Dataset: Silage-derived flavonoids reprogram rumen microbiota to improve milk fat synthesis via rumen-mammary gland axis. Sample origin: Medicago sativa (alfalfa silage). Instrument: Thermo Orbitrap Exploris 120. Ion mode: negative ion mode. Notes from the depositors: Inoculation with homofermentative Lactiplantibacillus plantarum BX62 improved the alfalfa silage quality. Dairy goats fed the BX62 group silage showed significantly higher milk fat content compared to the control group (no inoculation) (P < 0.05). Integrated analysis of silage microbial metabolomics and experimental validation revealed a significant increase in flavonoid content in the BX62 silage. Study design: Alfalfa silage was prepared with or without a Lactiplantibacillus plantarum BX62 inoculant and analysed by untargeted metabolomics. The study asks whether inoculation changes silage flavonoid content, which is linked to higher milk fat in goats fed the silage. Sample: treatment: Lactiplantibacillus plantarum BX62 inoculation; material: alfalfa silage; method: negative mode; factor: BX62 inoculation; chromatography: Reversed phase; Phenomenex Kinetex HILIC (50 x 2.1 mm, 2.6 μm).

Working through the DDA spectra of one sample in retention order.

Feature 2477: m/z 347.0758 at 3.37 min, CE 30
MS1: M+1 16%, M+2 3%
{"mz": [59.0136, 151.0031, 180.0063, 255.0289, 256.0355, 283.0237, 284.0310, 285.0384, 315.0497, 316.0528, 347.0757], "intensity": [4, 7, 3, 23, 6, 36, 35, 13, 100, 10, 19], "ann": ["C2H3O2-", "", "", "", "", "", "C15H8O6-•", "", "C16H11O7-", "", "C17H15O8- precursor"]}
ID: Likely formula C17H16O8 ([M-H]-, ion C17H15O8-). Estimated probability 0.99.
Possible structures for C17H16O8 [M-H]- (probability): 0.19 COC1(O)C(=O)c2c(O)cc(O)cc2OC1(OC)c1ccc(O)cc1 (in silico); 0.81 none of these

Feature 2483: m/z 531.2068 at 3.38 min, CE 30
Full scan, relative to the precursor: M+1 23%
{"mz": [59.0136, 71.0137, 85.0292, 113.0241, 161.1330, 205.0711, 205.1226, 207.1021, 223.1330, 263.0762, 281.0869, 323.0973, 487.2170, 531.2058], "intensity": [100, 18, 21, 45, 12, 19, 17, 13, 39, 82, 43, 22, 46, 82], "ann": ["C2H3O2-", "C3H3O2-", "C4H5O2-", "C5H5O3-", "C12H17-", "C8H13O6-", "C13H17O2-", "C12H15O3-", "C13H19O3-", "C10H15O8-", "C10H17O9-", "C12H19O10-", "C23H35O11-", "C24H35O13- precursor"]}
ID: Likely formula C24H36O13 ([M-H]-, ion C24H35O13-). Estimated probability 0.98.

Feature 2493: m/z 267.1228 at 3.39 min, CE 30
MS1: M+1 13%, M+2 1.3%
{"mz": [57.0343, 59.0136, 71.0499, 87.0085, 161.1330, 163.1124, 207.1019, 223.1331, 224.1362, 267.1227], "intensity": [2, 100, 2, 2, 3, 2, 3, 30, 3, 5], "ann": ["", "C2H3O2-", "", "", "", "", "", "C13H19O3-", "", "C14H19O5- precursor"]}
ID: The ion is C14H19O5-. Estimated probability 1.00.

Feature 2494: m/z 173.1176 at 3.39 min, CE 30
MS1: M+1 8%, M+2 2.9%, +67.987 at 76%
{"mz": [59.0136, 71.0136, 89.0241, 93.0342, 99.0086, 101.0605, 111.0086, 111.0813, 127.1124, 129.0919, 130.0866, 131.0707, 155.1073, 173.1176], "intensity": [2, 1, 1, 1, 1, 3, 1, 1, 5, 1, 1, 1, 1, 100], "ann": ["C2H3O2-", "C3H3O2-", "C3H5O3-", "C6H5O-", "", "C5H9O2-", "", "C7H11O-", "C8H15O-", "C7H13O2-", "", "C6H11O3-", "C9H15O2-", "C9H17O3- precursor"]}
ID: The ion is C9H17O3-. Estimated probability 0.94.

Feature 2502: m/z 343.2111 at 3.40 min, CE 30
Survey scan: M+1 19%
{"mz": [59.0137, 83.0500, 171.1022, 197.1176, 201.1126, 209.1176, 211.1333, 229.1439, 237.1487, 255.1595, 289.1801, 307.1903, 325.2075, 343.2112], "intensity": [4, 3, 7, 3, 3, 4, 3, 5, 4, 4, 2, 2, 4, 100], "ann": ["C2H3O2-", "C5H7O-", "C9H15O3-", "C11H17O3-", "C10H17O4-", "C12H17O3-", "C12H19O3-", "C12H21O4-", "C14H21O3-", "C14H23O4-", "C18H25O3-", "C18H27O4-", "", "C18H31O6- precursor"]}
ID: The ion is C18H31O6-. Likely class: Fatty Acyls. Estimated probability 1.00.

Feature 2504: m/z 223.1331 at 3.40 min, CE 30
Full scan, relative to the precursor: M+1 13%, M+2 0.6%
{"mz": [59.0136, 223.1332], "intensity": [100, 16], "ann": ["C2H3O2-", "C13H19O3- precursor"]}
ID: Likely formula C13H20O3 ([M-H]-, ion C13H19O3-). Estimated probability 0.98.

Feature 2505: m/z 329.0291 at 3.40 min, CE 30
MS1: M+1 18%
{"mz": [59.0136, 192.0654, 225.1489, 230.0211, 258.0161, 286.0108, 287.0146, 299.0182, 301.0343, 302.0378, 314.0053, 314.0437, 315.0103, 329.0286], "intensity": [5, 2, 6, 5, 9, 32, 4, 2, 24, 2, 10, 2, 2, 100], "ann": ["", "", "", "", "", "", "", "", "C15H9O7-", "", "", "", "", "C16H9O8- precursor"]}
ID: Likely formula C16H10O8 ([M-H]-, ion C16H9O8-). Estimated probability 0.99.

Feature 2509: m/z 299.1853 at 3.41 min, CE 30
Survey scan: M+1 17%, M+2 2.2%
{"mz": [59.0136, 85.0293, 97.0655, 119.0498, 139.1123, 143.0709, 149.0966, 155.1072, 183.1020, 201.1125, 263.1644, 272.0314, 284.0315, 299.1852], "intensity": [5, 4, 7, 5, 3, 6, 3, 6, 28, 18, 5, 4, 3, 100], "ann": ["C2H3O2-", "C4H5O2-", "C6H9O-", "C8H7O-", "C9H15O-", "C7H11O3-", "C10H13O-", "C9H15O2-", "C10H15O3-", "C10H17O4-", "C16H23O3-", "", "", "C16H27O5- precursor"]}
ID: The ion is C16H27O5-. Likely class: Fatty Acyls. Estimated probability 1.00.
